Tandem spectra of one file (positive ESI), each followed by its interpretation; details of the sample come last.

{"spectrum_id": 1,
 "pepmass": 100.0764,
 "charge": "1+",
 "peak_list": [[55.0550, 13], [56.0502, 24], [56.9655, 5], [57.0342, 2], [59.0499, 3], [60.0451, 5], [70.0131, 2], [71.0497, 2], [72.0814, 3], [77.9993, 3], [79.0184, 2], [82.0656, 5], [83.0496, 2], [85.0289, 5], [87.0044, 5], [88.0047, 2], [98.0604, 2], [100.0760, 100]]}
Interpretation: Ion formula C5H10NO+; adduct and structure open. (p = 0.92). Retention 1.0 min.
Fragment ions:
- m/z 100.0760 C5H10NO+ precursor
- m/z 83.0496 C5H7O+ loss of NH3
- m/z 82.0656 C5H8N+ loss of H2O
- m/z 72.0814 C4H10N+ loss of CO
- m/z 71.0497 C4H7O+ loss of CH3N
- m/z 60.0451 C2H6NO+ loss of C3H4
- m/z 59.0499 C3H7O+ loss of C2H3N
- m/z 57.0342 C3H5O+ loss of C2H5N
- m/z 56.0502 C3H6N+ loss of C2H4O
- m/z 55.0550 C4H7+ loss of CH3NO
Chance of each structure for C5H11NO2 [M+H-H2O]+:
- 5-aminopentanoate, NCCCCC(=O)O: 11%
- not listed: 89%

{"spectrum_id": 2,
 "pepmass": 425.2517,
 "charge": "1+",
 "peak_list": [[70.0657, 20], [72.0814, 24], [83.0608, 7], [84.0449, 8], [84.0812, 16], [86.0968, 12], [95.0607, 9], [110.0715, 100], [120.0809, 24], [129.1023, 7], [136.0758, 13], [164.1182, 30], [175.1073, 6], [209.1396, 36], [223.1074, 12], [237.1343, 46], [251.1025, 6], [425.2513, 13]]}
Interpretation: C19H33N6O5+; most likely C19H32N6O5 as [M+H]+. No structure assigned. Class: Polypeptides. (p = 0.93). Retention 1.0 min.
Fragment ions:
- m/z 425.2513 C19H33N6O5+ precursor
- m/z 251.1025 C12H15N2O4+
- m/z 237.1343 C11H17N4O2+
- m/z 223.1074 C11H15N2O3+
- m/z 175.1073 C7H15N2O3+
- m/z 164.1182 C9H14N3+
- m/z 136.0758 C8H10NO+
- m/z 129.1023 C6H13N2O+
- m/z 120.0809 C8H10N+
- m/z 110.0715 C5H8N3+
- m/z 95.0607 C5H7N2+
- m/z 86.0968 C5H12N+
- m/z 84.0812 C5H10N+
- m/z 84.0449 C4H6NO+
- m/z 83.0608 C4H7N2+
- m/z 72.0814 C4H10N+
- m/z 70.0657 C4H8N+
Chance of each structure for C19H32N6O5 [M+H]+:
- CCC(C)C(NC(=O)C(NC(=O)C(N)Cc1cnc[nH]1)C(C)C)C(=O)NCC(=O)O (in silico): 12%
- CC(C)CC(NC(=O)C(NC(=O)C(N)Cc1cnc[nH]1)C(C)C)C(=O)NCC(=O)O (in silico): 7%
- not listed: 81%

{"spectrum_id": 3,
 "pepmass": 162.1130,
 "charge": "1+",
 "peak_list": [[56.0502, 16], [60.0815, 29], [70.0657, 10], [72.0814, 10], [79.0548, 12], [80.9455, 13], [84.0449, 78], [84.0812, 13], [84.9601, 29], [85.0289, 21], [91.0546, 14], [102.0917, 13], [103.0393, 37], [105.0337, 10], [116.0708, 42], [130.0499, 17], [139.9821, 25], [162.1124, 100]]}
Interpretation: Ion formula C7H16NO3+; adduct and structure open. (p = 0.94). Retention 1.0 min.
Fragment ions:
- m/z 162.1124 C7H16NO3+ precursor
- m/z 116.0708 C5H10NO2+ loss of C2H6O
- m/z 103.0393 C4H7O3+ loss of C3H9N
- m/z 102.0917 C5H12NO+ loss of C2H4O2
- m/z 91.0546 C7H7+ loss of H9NO3
- m/z 85.0289 C4H5O2+ loss of C3H11NO
- m/z 84.0812 C5H10N+ loss of C2H6O3
- m/z 84.0449 C4H6NO+ loss of C3H10O2
- m/z 79.0548 C6H7+ loss of CH9NO3
- m/z 72.0814 C4H10N+ loss of C3H6O3
- m/z 70.0657 C4H8N+ loss of C3H8O3
- m/z 60.0815 C3H10N+
- m/z 56.0502 C3H6N+

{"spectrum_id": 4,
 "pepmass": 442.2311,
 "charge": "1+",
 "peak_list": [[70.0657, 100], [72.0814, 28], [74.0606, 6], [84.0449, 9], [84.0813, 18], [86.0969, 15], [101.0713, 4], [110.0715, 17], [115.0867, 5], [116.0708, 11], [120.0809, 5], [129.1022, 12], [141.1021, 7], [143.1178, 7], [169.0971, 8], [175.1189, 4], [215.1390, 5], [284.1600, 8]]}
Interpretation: C19H32N5O7+; most likely C19H31N5O7 as [M+H]+. No structure assigned. Class: Polypeptides. (p = 0.94). Retention 1.0 min.
Fragment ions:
- m/z 284.1600 C13H22N3O4+
- m/z 215.1390 C10H19N2O3+
- m/z 175.1189 C6H15N4O2+
- m/z 169.0971 C8H13N2O2+
- m/z 143.1178 C7H15N2O+
- m/z 141.1021 C7H13N2O+
- m/z 129.1022 C6H13N2O+
- m/z 120.0809 C8H10N+
- m/z 116.0708 C5H10NO2+
- m/z 115.0867 C5H11N2O+
- m/z 110.0715 C5H8N3+
- m/z 101.0713 C4H9N2O+
- m/z 86.0969 C5H12N+
- m/z 84.0813 C5H10N+
- m/z 84.0449 C4H6NO+
- m/z 74.0606 C3H8NO+
- m/z 72.0814 C4H10N+
- m/z 70.0657 C4H8N+

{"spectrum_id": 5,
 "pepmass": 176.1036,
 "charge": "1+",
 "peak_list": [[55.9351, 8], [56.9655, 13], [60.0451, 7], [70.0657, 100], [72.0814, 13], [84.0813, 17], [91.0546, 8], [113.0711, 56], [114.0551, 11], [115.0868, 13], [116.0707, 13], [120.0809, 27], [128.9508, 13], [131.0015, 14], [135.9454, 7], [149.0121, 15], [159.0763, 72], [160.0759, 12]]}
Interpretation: Tentative: Citrulline (C6H13N3O3, [M+H]+), NC(=O)NCCCC(N)C(=O)O, or a close isomer. Retention 1.0 min.
Fragment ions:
- m/z 159.0763 C6H11N2O3+ loss of NH3
- m/z 116.0707 C5H10NO2+ loss of CH4N2O
- m/z 115.0868 C5H11N2O+ loss of CH3NO2
- m/z 114.0551 C5H8NO2+ loss of CH6N2O
- m/z 113.0711 C5H9N2O+ loss of CH5NO2
- m/z 70.0657 C4H8N+

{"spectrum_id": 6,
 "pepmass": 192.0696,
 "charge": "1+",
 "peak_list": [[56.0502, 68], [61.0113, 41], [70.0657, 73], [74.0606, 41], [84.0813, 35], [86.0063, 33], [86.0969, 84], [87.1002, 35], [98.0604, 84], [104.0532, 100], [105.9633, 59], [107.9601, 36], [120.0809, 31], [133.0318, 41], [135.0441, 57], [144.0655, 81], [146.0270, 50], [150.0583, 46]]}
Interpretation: [M+H]+ of C7H13NO3S: N-acetyl-dl-methionine, CSCCC(NC(C)=O)C(=O)O. Class: Carboxylic acids and derivatives. (p = 0.93). Retention 1.0 min.
Fragment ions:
- m/z 150.0583 C5H12NO2S+ loss of C2H2O
- m/z 146.0270 C5H8NO2S+ loss of C2H6O
- m/z 144.0655 C6H10NO3+ loss of CH4S
- m/z 133.0318 C5H9O2S+ (piece *C(CCSC)C(=O)O)
- m/z 104.0532 C4H10NS+ loss of C3H4O3
- m/z 98.0604 C5H8NO+ loss of C2H6O2S
- m/z 86.0969 C5H12N+
- m/z 86.0063 C3H4NS+
- m/z 84.0813 C5H10N+
- m/z 74.0606 C3H8NO+
- m/z 70.0657 C4H8N+
- m/z 61.0113 C2H5S+
- m/z 56.0502 C3H6N+
Chance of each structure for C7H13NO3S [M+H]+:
- N-acetyl-dl-methionine, CSCCC(NC(C)=O)C(=O)O: 93%
- not listed: 7%

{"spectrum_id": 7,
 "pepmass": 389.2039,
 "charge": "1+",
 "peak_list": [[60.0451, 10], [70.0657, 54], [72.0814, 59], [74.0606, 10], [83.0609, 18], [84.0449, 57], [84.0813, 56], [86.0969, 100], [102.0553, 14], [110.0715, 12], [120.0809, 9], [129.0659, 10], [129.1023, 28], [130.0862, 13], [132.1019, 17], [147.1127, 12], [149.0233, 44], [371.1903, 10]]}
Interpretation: C16H29N4O7+; most likely C16H28N4O7 as [M+H]+. No structure assigned. (p = 0.96). Retention 1.0 min.
Fragment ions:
- m/z 149.0233 C8H5O3+
- m/z 147.1127 C6H15N2O2+
- m/z 132.1019 C6H14NO2+
- m/z 130.0862 C6H12NO2+
- m/z 129.1023 C6H13N2O+
- m/z 129.0659 C5H9N2O2+
- m/z 120.0809 C8H10N+
- m/z 110.0715 C5H8N3+
- m/z 102.0553 C4H8NO2+
- m/z 86.0969 C5H12N+
- m/z 84.0813 C5H10N+
- m/z 84.0449 C4H6NO+
- m/z 83.0609 C4H7N2+
- m/z 74.0606 C3H8NO+
- m/z 72.0814 C4H10N+
- m/z 70.0657 C4H8N+
- m/z 60.0451 C2H6NO+
Chance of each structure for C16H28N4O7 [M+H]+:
- Gln-Glu-Ile, CCC(C)C(NC(=O)C(CCC(=O)O)NC(=O)C(N)CCC(N)=O)C(=O)O: 6%
- Glu-Gln-Ile, CCC(C)C(NC(=O)C(CCC(N)=O)NC(=O)C(N)CCC(=O)O)C(=O)O: 4%
- not listed: 90%

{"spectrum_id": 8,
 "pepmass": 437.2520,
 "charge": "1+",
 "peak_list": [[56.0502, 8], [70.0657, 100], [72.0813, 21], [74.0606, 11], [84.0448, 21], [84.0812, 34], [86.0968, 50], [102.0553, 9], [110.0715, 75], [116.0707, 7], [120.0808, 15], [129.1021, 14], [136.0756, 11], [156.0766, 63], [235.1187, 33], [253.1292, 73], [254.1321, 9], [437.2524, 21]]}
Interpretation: C20H33N6O5+; most likely C20H32N6O5 as [M+H]+. No structure assigned. (p = 0.96). Retention 1.0 min.
Fragment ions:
- m/z 437.2524 C20H33N6O5+ precursor
- m/z 253.1292 C11H17N4O3+
- m/z 235.1187 C11H15N4O2+
- m/z 156.0766 C6H10N3O2+
- m/z 136.0756 C8H10NO+
- m/z 129.1021 C6H13N2O+
- m/z 120.0808 C8H10N+
- m/z 116.0707 C5H10NO2+
- m/z 110.0715 C5H8N3+
- m/z 102.0553 C4H8NO2+
- m/z 86.0968 C5H12N+
- m/z 84.0812 C5H10N+
- m/z 84.0448 C4H6NO+
- m/z 74.0606 C3H8NO+
- m/z 72.0813 C4H10N+
- m/z 70.0657 C4H8N+
- m/z 56.0502 C3H6N+
Chance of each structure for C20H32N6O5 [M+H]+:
- CCC(C)C(NC(=O)C(C)N)C(=O)N1CCCC1C(=O)NC(Cc1cnc[nH]1)C(=O)O (in silico): 8%
- CC(C)CC(NC(=O)C(C)N)C(=O)N1CCCC1C(=O)NC(Cc1cnc[nH]1)C(=O)O (in silico): 7%
- not listed: 85%

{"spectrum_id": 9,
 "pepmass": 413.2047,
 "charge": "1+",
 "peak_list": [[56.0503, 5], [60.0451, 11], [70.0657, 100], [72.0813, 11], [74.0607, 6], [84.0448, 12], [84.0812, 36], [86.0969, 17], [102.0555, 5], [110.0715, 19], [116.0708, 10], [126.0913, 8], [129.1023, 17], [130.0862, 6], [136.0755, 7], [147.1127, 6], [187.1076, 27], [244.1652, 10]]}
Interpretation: C18H29N4O7+; most likely C18H28N4O7 as [M+H]+. No structure assigned. Class: Polypeptides. (p = 0.95). Retention 1.0 min.
Fragment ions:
- m/z 244.1652 C11H22N3O3+
- m/z 187.1076 C8H15N2O3+
- m/z 147.1127 C6H15N2O2+
- m/z 136.0755 C8H10NO+
- m/z 130.0862 C6H12NO2+
- m/z 129.1023 C6H13N2O+
- m/z 126.0913 C7H12NO+
- m/z 116.0708 C5H10NO2+
- m/z 110.0715 C5H8N3+
- m/z 102.0555 C4H8NO2+
- m/z 86.0969 C5H12N+
- m/z 84.0812 C5H10N+
- m/z 84.0448 C4H6NO+
- m/z 74.0607 C3H8NO+
- m/z 72.0813 C4H10N+
- m/z 70.0657 C4H8N+
- m/z 60.0451 C2H6NO+
- m/z 56.0503 C3H6N+
Chance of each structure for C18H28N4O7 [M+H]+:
- CC(NC(=O)C1CCCN1C(=O)C(CCC(=O)O)NC(=O)C1CCCN1)C(=O)O (in silico): 20%
- not listed: 80%

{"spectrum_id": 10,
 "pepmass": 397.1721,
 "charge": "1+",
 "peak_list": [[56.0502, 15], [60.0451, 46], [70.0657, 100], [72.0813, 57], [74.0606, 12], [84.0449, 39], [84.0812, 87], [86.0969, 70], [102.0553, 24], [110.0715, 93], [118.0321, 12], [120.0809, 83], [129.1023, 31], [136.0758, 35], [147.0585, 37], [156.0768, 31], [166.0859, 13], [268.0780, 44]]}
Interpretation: C17H25N4O7+; most likely C17H24N4O7 as [M+H]+. No structure assigned. Class: Polypeptides. (p = 0.95). Retention 1.0 min.
Fragment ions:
- m/z 166.0859 C9H12NO2+
- m/z 156.0768 C6H10N3O2+
- m/z 136.0758 C8H10NO+
- m/z 129.1023 C6H13N2O+
- m/z 120.0809 C8H10N+
- m/z 110.0715 C5H8N3+
- m/z 102.0553 C4H8NO2+
- m/z 86.0969 C5H12N+
- m/z 84.0812 C5H10N+
- m/z 84.0449 C4H6NO+
- m/z 74.0606 C3H8NO+
- m/z 72.0813 C4H10N+
- m/z 70.0657 C4H8N+
- m/z 60.0451 C2H6NO+
- m/z 56.0502 C3H6N+
Chance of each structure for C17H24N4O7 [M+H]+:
- NC(CO)C(=O)NC(CO)C(=O)NCC(=O)NC(Cc1ccccc1)C(=O)O (in silico): 17%
- NCC(=O)NC(CO)C(=O)NC(CO)C(=O)NC(Cc1ccccc1)C(=O)O: 8%
- not listed: 75%

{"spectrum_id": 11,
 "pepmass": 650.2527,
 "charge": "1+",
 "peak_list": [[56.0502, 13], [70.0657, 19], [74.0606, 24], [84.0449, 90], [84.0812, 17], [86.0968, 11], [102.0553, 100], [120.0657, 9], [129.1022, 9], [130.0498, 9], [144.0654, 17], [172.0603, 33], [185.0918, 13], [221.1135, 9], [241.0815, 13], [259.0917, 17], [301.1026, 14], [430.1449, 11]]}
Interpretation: C25H40N5O15+; most likely C25H39N5O15 as [M+H]+. No structure assigned. Class: Polypeptides. (p = 0.97). Retention 1.0 min.
Fragment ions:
- m/z 221.1135 C8H17N2O5+
- m/z 185.0918 C8H13N2O3+
- m/z 172.0603 C7H10NO4+
- m/z 144.0654 C6H10NO3+
- m/z 130.0498 C5H8NO3+
- m/z 129.1022 C6H13N2O+
- m/z 120.0657 C4H10NO3+
- m/z 102.0553 C4H8NO2+
- m/z 86.0968 C5H12N+
- m/z 84.0812 C5H10N+
- m/z 84.0449 C4H6NO+
- m/z 74.0606 C3H8NO+
- m/z 70.0657 C4H8N+
- m/z 56.0502 C3H6N+
Chance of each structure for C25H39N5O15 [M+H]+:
- CC(=O)NC(CCC(=O)O)C(=O)NC(CCC(=O)O)C(=O)NC(CCC(=O)O)C(=O)NC(C(=O)NC(C(=O)O)C(C)O)C(C)O (in silico): 19%
- not listed: 81%

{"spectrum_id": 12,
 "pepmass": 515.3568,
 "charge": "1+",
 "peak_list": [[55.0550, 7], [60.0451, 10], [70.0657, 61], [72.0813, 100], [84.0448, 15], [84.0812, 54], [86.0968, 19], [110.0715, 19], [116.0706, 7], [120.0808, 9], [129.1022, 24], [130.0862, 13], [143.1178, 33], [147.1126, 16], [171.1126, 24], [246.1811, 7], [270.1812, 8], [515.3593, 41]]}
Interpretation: C24H47N6O6+; most likely C24H46N6O6 as [M+H]+. No structure assigned. Class: Polypeptides. (p = 0.97). Retention 1.1 min.
Fragment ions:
- m/z 515.3593 C24H47N6O6+ precursor
- m/z 270.1812 C13H24N3O3+
- m/z 246.1811 C11H24N3O3+
- m/z 171.1126 C8H15N2O2+
- m/z 147.1126 C6H15N2O2+
- m/z 143.1178 C7H15N2O+
- m/z 130.0862 C6H12NO2+
- m/z 129.1022 C6H13N2O+
- m/z 120.0808 C8H10N+
- m/z 116.0706 C5H10NO2+
- m/z 110.0715 C5H8N3+
- m/z 86.0968 C5H12N+
- m/z 84.0812 C5H10N+
- m/z 84.0448 C4H6NO+
- m/z 72.0813 C4H10N+
- m/z 70.0657 C4H8N+
- m/z 60.0451 C2H6NO+
- m/z 55.0550 C4H7+
Chance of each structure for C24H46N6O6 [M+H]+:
- CC(N)C(=O)NC(C(=O)NC(C(=O)NC(C(=O)NC(CCCCN)C(=O)O)C(C)C)C(C)C)C(C)C (in silico): 18%
- not listed: 82%

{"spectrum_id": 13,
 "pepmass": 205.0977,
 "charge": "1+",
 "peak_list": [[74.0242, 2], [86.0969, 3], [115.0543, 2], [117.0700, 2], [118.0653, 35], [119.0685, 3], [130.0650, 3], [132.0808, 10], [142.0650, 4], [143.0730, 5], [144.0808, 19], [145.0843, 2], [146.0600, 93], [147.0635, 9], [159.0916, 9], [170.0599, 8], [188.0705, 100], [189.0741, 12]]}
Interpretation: Neutral formula C11H12N2O2 ([M+H]+); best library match Tryptophan, SMILES NC(Cc1c[nH]c2ccccc12)C(=O)O. Retention 1.1 min.
Fragment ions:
- m/z 188.0705 C11H10NO2+ loss of NH3
- m/z 170.0599 C11H8NO+ loss of H2O + NH3
- m/z 159.0916 C10H11N2+ tryptophan immonium
- m/z 146.0600 C9H8NO+ loss of C2H5NO
- m/z 144.0808 C10H10N+ loss of CH3NO2
- m/z 142.0650 C10H8N+ loss of CH5NO2
- m/z 132.0808 C9H10N+ (piece *Cc1c[nH]c2ccccc12)
- m/z 130.0650 C9H8N+ indolylmethyl (quinolinium)
- m/z 118.0653 C8H8N+ (piece *c1c[nH]c2ccccc12)
- m/z 117.0700 C9H9+ loss of C2H4N2O2
- m/z 115.0543 C9H7+ loss of C2H6N2O2
- m/z 74.0242 C2H4NO2+

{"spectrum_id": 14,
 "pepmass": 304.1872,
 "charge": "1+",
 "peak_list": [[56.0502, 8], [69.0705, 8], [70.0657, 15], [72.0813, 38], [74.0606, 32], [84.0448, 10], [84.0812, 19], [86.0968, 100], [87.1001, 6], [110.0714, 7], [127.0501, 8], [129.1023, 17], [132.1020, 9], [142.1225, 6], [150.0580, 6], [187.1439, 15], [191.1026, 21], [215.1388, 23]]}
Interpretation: C13H26N3O5+; most likely C13H25N3O5 as [M+H]+. No structure assigned. Class: Polypeptides. (p = 0.96). Retention 1.1 min.
Fragment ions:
- m/z 215.1388 C10H19N2O3+ loss of C3H7NO2
- m/z 191.1026 C7H15N2O4+
- m/z 187.1439 C9H19N2O2+
- m/z 142.1225 C8H16NO+
- m/z 132.1020 C6H14NO2+
- m/z 129.1023 C6H13N2O+
- m/z 127.0501 C5H7N2O2+
- m/z 110.0714 C5H8N3+
- m/z 86.0968 C5H12N+
- m/z 84.0812 C5H10N+
- m/z 84.0448 C4H6NO+
- m/z 74.0606 C3H8NO+
- m/z 72.0813 C4H10N+
- m/z 70.0657 C4H8N+
- m/z 69.0705 C5H9+
- m/z 56.0502 C3H6N+
Chance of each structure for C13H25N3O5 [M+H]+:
- Ile-Thr-Ala, CCC(C)C(N)C(=O)NC(C(=O)NC(C)C(=O)O)C(C)O: 45%
- Leu-Thr-Ala, CC(C)CC(N)C(=O)NC(C(=O)NC(C)C(=O)O)C(C)O: 6%
- not listed: 49%

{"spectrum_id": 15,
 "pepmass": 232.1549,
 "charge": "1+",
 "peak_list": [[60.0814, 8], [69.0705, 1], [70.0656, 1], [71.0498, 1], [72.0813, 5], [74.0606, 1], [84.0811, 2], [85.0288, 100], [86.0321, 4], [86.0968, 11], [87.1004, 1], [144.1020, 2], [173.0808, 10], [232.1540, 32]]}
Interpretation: C11H21NO4, seen as [M+H]+: CAR 4:0. Retention 1.1 min.
Fragment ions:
- m/z 232.1540 C11H22NO4+ precursor
- m/z 173.0808 C8H13O4+ loss of C3H9N
- m/z 144.1020 C7H14NO2+ loss of C4H8O2
- m/z 85.0288 C4H5O2+
- m/z 71.0498 C4H7O+
- m/z 60.0814 C3H10N+

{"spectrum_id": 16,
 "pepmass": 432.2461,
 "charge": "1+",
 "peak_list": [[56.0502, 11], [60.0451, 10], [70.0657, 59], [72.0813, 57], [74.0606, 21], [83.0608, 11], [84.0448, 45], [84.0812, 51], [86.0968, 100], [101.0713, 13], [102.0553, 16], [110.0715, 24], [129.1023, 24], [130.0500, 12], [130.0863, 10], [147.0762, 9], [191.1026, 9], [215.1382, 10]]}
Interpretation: C18H34N5O7+; most likely C18H33N5O7 as [M+H]+. No structure assigned. (p = 0.95). Retention 1.1 min.
Fragment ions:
- m/z 191.1026 C7H15N2O4+
- m/z 147.0762 C5H11N2O3+
- m/z 130.0863 C6H12NO2+
- m/z 130.0500 C5H8NO3+
- m/z 129.1023 C6H13N2O+
- m/z 110.0715 C5H8N3+
- m/z 102.0553 C4H8NO2+
- m/z 101.0713 C4H9N2O+
- m/z 86.0968 C5H12N+
- m/z 84.0812 C5H10N+
- m/z 84.0448 C4H6NO+
- m/z 83.0608 C4H7N2+
- m/z 74.0606 C3H8NO+
- m/z 72.0813 C4H10N+
- m/z 70.0657 C4H8N+
- m/z 60.0451 C2H6NO+
- m/z 56.0502 C3H6N+
Chance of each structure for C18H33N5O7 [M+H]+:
- CC(C)CC(NC(=O)C(N)CCC(N)=O)C(=O)NC(C)C(=O)NC(C(=O)O)C(C)O (in silico): 14%
- CCC(C)C(NC(=O)C(N)CCC(N)=O)C(=O)NC(C)C(=O)NC(C(=O)O)C(C)O (in silico): 4%
- not listed: 82%

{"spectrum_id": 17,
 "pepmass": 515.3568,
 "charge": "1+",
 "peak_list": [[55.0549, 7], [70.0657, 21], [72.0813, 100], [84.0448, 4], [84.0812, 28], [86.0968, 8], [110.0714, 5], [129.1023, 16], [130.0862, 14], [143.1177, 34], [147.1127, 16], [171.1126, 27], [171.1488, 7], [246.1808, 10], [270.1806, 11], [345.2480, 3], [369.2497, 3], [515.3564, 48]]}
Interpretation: C24H47N6O6+; most likely C24H46N6O6 as [M+H]+. No structure assigned. Class: Polypeptides. (p = 1.00). Retention 1.3 min.
Fragment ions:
- m/z 515.3564 C24H47N6O6+ precursor
- m/z 171.1488 C9H19N2O+
- m/z 171.1126 C8H15N2O2+
- m/z 147.1127 C6H15N2O2+
- m/z 143.1177 C7H15N2O+
- m/z 130.0862 C6H12NO2+
- m/z 129.1023 C6H13N2O+
- m/z 110.0714 C5H8N3+
- m/z 86.0968 C5H12N+
- m/z 84.0812 C5H10N+
- m/z 84.0448 C4H6NO+
- m/z 72.0813 C4H10N+
- m/z 70.0657 C4H8N+
- m/z 55.0549 C4H7+
Chance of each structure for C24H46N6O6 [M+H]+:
- CC(N)C(=O)NC(C(=O)NC(C(=O)NC(C(=O)NC(CCCCN)C(=O)O)C(C)C)C(C)C)C(C)C (in silico): 18%
- not listed: 82%

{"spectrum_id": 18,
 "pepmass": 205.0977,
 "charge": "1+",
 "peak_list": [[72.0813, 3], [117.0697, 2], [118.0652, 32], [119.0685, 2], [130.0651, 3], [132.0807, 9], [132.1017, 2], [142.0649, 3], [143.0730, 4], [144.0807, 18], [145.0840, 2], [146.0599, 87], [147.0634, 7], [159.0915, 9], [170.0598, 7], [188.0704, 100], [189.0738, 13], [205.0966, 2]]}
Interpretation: Neutral formula C11H12N2O2 ([M+H]+); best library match Tryptophan, SMILES NC(Cc1c[nH]c2ccccc12)C(=O)O. Retention 1.3 min.
Fragment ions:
- m/z 205.0966 C11H13N2O2+ precursor
- m/z 188.0704 C11H10NO2+ loss of NH3
- m/z 170.0598 C11H8NO+ loss of H2O + NH3
- m/z 159.0915 C10H11N2+ tryptophan immonium
- m/z 146.0599 C9H8NO+ loss of C2H5NO
- m/z 144.0807 C10H10N+ loss of CH3NO2
- m/z 142.0649 C10H8N+ loss of CH5NO2
- m/z 132.0807 C9H10N+ (piece *Cc1c[nH]c2ccccc12)
- m/z 130.0651 C9H8N+ indolylmethyl (quinolinium)
- m/z 118.0652 C8H8N+ (piece *c1c[nH]c2ccccc12)
- m/z 117.0697 C9H9+ loss of C2H4N2O2

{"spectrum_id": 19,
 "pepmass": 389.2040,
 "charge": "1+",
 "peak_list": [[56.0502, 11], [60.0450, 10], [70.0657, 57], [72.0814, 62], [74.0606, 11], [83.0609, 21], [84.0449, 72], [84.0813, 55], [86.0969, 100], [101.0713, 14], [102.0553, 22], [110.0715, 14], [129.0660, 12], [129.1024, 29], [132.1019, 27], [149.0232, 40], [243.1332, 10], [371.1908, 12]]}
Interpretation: C16H29N4O7+; most likely C16H28N4O7 as [M+H]+. No structure assigned. Class: Carboxylic acids and derivatives. (p = 0.95). Retention 1.4 min.
Fragment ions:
- m/z 149.0232 C8H5O3+
- m/z 132.1019 C6H14NO2+
- m/z 129.1024 C6H13N2O+
- m/z 129.0660 C5H9N2O2+
- m/z 110.0715 C5H8N3+
- m/z 102.0553 C4H8NO2+
- m/z 101.0713 C4H9N2O+
- m/z 86.0969 C5H12N+
- m/z 84.0813 C5H10N+
- m/z 84.0449 C4H6NO+
- m/z 83.0609 C4H7N2+
- m/z 74.0606 C3H8NO+
- m/z 72.0814 C4H10N+
- m/z 70.0657 C4H8N+
- m/z 60.0450 C2H6NO+
- m/z 56.0502 C3H6N+
Chance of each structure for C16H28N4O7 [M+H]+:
- Gln-Glu-Leu, CC(C)CC(NC(=O)C(CCC(=O)O)NC(=O)C(N)CCC(N)=O)C(=O)O: 34%
- Gln-Glu-Ile, CCC(C)C(NC(=O)C(CCC(=O)O)NC(=O)C(N)CCC(N)=O)C(=O)O: 9%
- Glu-Gln-Leu, CC(C)CC(NC(=O)C(CCC(N)=O)NC(=O)C(N)CCC(=O)O)C(=O)O: 8%
- not listed: 49%

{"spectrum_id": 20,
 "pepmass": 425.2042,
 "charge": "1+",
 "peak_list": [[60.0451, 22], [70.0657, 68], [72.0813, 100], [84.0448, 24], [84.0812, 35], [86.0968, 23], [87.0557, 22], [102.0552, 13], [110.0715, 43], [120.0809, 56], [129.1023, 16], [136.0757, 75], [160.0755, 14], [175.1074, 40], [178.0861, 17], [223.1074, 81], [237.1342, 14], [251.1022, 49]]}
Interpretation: C19H29N4O7+; most likely C19H28N4O7 as [M+H]+. No structure assigned. Class: Polypeptides. (p = 0.96). Retention 1.4 min.
Fragment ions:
- m/z 251.1022 C12H15N2O4+
- m/z 223.1074 C11H15N2O3+
- m/z 178.0861 C10H12NO2+
- m/z 175.1074 C7H15N2O3+
- m/z 160.0755 C10H10NO+
- m/z 136.0757 C8H10NO+
- m/z 129.1023 C6H13N2O+
- m/z 120.0809 C8H10N+
- m/z 110.0715 C5H8N3+
- m/z 102.0552 C4H8NO2+
- m/z 87.0557 C3H7N2O+
- m/z 86.0968 C5H12N+
- m/z 84.0812 C5H10N+
- m/z 84.0448 C4H6NO+
- m/z 72.0813 C4H10N+
- m/z 70.0657 C4H8N+
- m/z 60.0451 C2H6NO+
Chance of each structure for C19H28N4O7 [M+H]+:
- CC(C)C(NC(=O)C(Cc1ccc(O)cc1)NC(=O)C(N)CO)C(=O)NCC(=O)O (in silico): 20%
- not listed: 80%

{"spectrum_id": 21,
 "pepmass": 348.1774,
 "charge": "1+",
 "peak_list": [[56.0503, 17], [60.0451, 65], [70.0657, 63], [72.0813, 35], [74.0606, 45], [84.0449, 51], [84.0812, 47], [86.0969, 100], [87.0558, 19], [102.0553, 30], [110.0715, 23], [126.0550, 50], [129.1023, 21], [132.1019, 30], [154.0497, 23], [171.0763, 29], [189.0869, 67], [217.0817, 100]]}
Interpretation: C14H26N3O7+; most likely C14H25N3O7 as [M+H]+. No structure assigned. (p = 0.97). Retention 1.4 min.
Fragment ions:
- m/z 217.0817 C8H13N2O5+
- m/z 189.0869 C7H13N2O4+
- m/z 171.0763 C7H11N2O3+
- m/z 154.0497 C7H8NO3+
- m/z 132.1019 C6H14NO2+
- m/z 129.1023 C6H13N2O+
- m/z 126.0550 C6H8NO2+
- m/z 110.0715 C5H8N3+
- m/z 102.0553 C4H8NO2+
- m/z 87.0558 C3H7N2O+
- m/z 86.0969 C5H12N+
- m/z 84.0812 C5H10N+
- m/z 84.0449 C4H6NO+
- m/z 74.0606 C3H8NO+
- m/z 72.0813 C4H10N+
- m/z 70.0657 C4H8N+
- m/z 60.0451 C2H6NO+
- m/z 56.0503 C3H6N+

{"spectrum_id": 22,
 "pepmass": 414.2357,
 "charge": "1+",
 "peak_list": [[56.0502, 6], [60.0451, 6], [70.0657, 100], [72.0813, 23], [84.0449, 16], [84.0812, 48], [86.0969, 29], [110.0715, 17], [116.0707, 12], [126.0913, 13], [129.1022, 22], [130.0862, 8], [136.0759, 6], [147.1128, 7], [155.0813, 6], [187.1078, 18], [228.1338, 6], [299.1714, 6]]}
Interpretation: C18H32N5O6+; most likely C18H31N5O6 as [M+H]+. No structure assigned. (p = 0.91). Retention 1.4 min.
Fragment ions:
- m/z 299.1714 C13H23N4O4+
- m/z 228.1338 C10H18N3O3+
- m/z 187.1078 C8H15N2O3+
- m/z 155.0813 C7H11N2O2+
- m/z 147.1128 C6H15N2O2+
- m/z 136.0759 C8H10NO+
- m/z 130.0862 C6H12NO2+
- m/z 129.1022 C6H13N2O+
- m/z 126.0913 C7H12NO+
- m/z 116.0707 C5H10NO2+
- m/z 110.0715 C5H8N3+
- m/z 86.0969 C5H12N+
- m/z 84.0812 C5H10N+
- m/z 84.0449 C4H6NO+
- m/z 72.0813 C4H10N+
- m/z 70.0657 C4H8N+
- m/z 60.0451 C2H6NO+
- m/z 56.0502 C3H6N+

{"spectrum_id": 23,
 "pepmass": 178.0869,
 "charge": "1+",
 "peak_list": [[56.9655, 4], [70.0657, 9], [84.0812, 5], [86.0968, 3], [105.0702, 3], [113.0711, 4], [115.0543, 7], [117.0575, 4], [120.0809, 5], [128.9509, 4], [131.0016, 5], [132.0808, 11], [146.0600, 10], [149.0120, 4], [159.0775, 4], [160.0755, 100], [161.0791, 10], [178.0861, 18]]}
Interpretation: Ion formula C10H12NO2+; adduct and structure open. Class: Indoles and derivatives. (p = 1.00). Retention 1.5 min.
Fragment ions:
- m/z 178.0861 C10H12NO2+ precursor
- m/z 160.0755 C10H10NO+ loss of H2O
- m/z 146.0600 C9H8NO+ loss of CH4O
- m/z 132.0808 C9H10N+ loss of CH2O2
- m/z 120.0809 C8H10N+ loss of C2H2O2
- m/z 115.0543 C9H7+ loss of CH5NO2
- m/z 70.0657 C4H8N+

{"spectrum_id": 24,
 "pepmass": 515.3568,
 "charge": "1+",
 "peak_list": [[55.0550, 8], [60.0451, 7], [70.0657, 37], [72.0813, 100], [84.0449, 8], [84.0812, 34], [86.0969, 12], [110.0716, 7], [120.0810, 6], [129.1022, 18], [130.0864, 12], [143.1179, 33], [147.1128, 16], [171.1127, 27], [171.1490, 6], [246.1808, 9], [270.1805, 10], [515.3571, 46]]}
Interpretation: C24H47N6O6+; most likely C24H46N6O6 as [M+H]+. No structure assigned. Class: Polypeptides. (p = 0.98). Retention 1.5 min.
Fragment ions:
- m/z 515.3571 C24H47N6O6+ precursor
- m/z 270.1805 C11H22N6O2+•
- m/z 171.1490 C9H19N2O+
- m/z 171.1127 C8H15N2O2+
- m/z 147.1128 C6H15N2O2+
- m/z 143.1179 C7H15N2O+
- m/z 130.0864 C6H12NO2+
- m/z 129.1022 C6H13N2O+
- m/z 120.0810 C8H10N+
- m/z 110.0716 C5H8N3+
- m/z 86.0969 C5H12N+
- m/z 84.0812 C5H10N+
- m/z 84.0449 C4H6NO+
- m/z 72.0813 C4H10N+
- m/z 70.0657 C4H8N+
- m/z 60.0451 C2H6NO+
- m/z 55.0550 C4H7+
Chance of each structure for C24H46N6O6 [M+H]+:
- CC(N)C(=O)NC(C(=O)NC(C(=O)NC(C(=O)NC(CCCCN)C(=O)O)C(C)C)C(C)C)C(C)C (in silico): 18%
- not listed: 82%

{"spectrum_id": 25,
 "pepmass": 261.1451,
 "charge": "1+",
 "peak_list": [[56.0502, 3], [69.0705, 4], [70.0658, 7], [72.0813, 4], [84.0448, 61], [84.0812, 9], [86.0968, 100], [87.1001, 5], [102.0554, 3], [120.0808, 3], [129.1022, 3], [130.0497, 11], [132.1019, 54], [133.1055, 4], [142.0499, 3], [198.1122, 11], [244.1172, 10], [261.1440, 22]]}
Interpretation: [M+H]+, C11H20N2O5, C(=O)(O)C(N)CCC(=O)NC(CC(C)C)C(=O)O, gamma-Glutamylleucine [level 2] Isomers are not excluded. Compound class: Organic acids and derivatives / Carboxylic acids and derivatives. Retention 1.5 min.
Fragment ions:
- m/z 261.1440 C11H21N2O5+ precursor
- m/z 198.1122 C10H16NO3+ loss of CH5NO2
- m/z 142.0499 C6H8NO3+
- m/z 132.1019 C6H14NO2+
- m/z 130.0497 C5H8NO3+
- m/z 102.0554 C4H8NO2+
- m/z 86.0968 C5H12N+
- m/z 84.0448 C4H6NO+
- m/z 56.0502 C3H6N+

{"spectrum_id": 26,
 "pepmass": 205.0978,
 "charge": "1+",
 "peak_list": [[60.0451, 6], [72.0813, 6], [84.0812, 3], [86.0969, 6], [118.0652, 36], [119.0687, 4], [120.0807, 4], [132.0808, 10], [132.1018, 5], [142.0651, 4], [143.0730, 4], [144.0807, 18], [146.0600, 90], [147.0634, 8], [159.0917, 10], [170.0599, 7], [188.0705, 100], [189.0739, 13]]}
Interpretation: Putatively Tryptophan (C11H12N2O2, [M+H]+): NC(Cc1c[nH]c2ccccc12)C(=O)O. Compound class: Organoheterocyclic compounds > Indoles and derivatives. Retention 1.5 min.
Fragment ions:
- m/z 188.0705 C11H10NO2+ loss of NH3
- m/z 170.0599 C11H8NO+ loss of H2O + NH3
- m/z 159.0917 C10H11N2+ tryptophan immonium
- m/z 146.0600 C9H8NO+ loss of C2H5NO
- m/z 144.0807 C10H10N+ loss of CH3NO2
- m/z 142.0651 C10H8N+ loss of CH5NO2
- m/z 132.0808 C9H10N+ (piece *Cc1c[nH]c2ccccc12)
- m/z 118.0652 C8H8N+ (piece *c1c[nH]c2ccccc12)

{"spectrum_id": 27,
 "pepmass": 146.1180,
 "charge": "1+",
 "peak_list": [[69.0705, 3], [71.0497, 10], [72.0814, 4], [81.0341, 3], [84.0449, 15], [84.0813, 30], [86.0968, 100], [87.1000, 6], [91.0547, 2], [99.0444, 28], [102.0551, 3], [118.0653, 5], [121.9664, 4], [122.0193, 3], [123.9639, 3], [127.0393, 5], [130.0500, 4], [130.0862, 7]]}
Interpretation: Ion formula C7H16NO2+; adduct and structure open. (p = 0.92). Retention 1.5 min.
Fragment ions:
- m/z 130.0862 C6H12NO2+ loss of CH4
- m/z 86.0968 C5H12N+ loss of C2H4O2
- m/z 84.0813 C5H10N+ loss of C2H6O2
- m/z 84.0449 C4H6NO+ loss of C3H10O
- m/z 72.0814 C4H10N+ loss of C3H6O2
- m/z 71.0497 C4H7O+ loss of C3H9NO

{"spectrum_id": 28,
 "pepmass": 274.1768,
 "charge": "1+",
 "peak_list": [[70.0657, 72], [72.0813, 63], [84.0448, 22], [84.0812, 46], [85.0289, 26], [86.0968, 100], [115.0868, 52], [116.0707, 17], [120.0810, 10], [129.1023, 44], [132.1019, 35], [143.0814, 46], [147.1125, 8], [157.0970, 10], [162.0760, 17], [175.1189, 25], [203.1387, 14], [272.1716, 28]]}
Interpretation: C12H24N3O4+; most likely C12H23N3O4 as [M+H]+. No structure assigned. (p = 0.98). Retention 1.5 min.
Fragment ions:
- m/z 203.1387 C9H19N2O3+ loss of C3H5NO
- m/z 162.0760 C6H12NO4+
- m/z 157.0970 C7H13N2O2+
- m/z 147.1125 C6H15N2O2+
- m/z 143.0814 C6H11N2O2+
- m/z 132.1019 C6H14NO2+
- m/z 129.1023 C6H13N2O+
- m/z 120.0810 C8H10N+
- m/z 116.0707 C5H10NO2+
- m/z 115.0868 C5H11N2O+
- m/z 86.0968 C5H12N+
- m/z 85.0289 C4H5O2+
- m/z 84.0812 C5H10N+
- m/z 84.0448 C4H6NO+
- m/z 72.0813 C4H10N+
- m/z 70.0657 C4H8N+

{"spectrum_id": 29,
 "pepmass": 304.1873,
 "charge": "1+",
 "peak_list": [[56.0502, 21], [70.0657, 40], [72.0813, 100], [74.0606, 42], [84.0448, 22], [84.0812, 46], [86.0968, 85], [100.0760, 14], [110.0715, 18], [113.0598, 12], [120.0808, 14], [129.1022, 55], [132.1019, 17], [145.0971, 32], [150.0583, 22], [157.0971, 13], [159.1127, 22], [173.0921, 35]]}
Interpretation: C13H26N3O5+; most likely C13H25N3O5 as [M+H]+. No structure assigned. (p = 0.97). Retention 1.5 min.
Fragment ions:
- m/z 173.0921 C7H13N2O3+
- m/z 159.1127 C7H15N2O2+
- m/z 157.0971 C7H13N2O2+
- m/z 145.0971 C6H13N2O2+
- m/z 132.1019 C6H14NO2+
- m/z 129.1022 C6H13N2O+
- m/z 120.0808 C8H10N+
- m/z 113.0598 C6H9O2+
- m/z 110.0715 C5H8N3+
- m/z 100.0760 C5H10NO+
- m/z 86.0968 C5H12N+
- m/z 84.0812 C5H10N+
- m/z 84.0448 C4H6NO+
- m/z 74.0606 C3H8NO+
- m/z 72.0813 C4H10N+
- m/z 70.0657 C4H8N+
- m/z 56.0502 C3H6N+

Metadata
Source: Mus musculus
MS platform: Q Exactive Plus
Study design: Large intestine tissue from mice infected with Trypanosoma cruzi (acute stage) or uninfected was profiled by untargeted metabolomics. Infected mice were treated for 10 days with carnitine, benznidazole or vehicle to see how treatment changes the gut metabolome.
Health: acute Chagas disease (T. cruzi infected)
Intestine segment position: B
Material: large intestine tissue
Time: 10 days of treatment
Treatment: benznidazole
Study: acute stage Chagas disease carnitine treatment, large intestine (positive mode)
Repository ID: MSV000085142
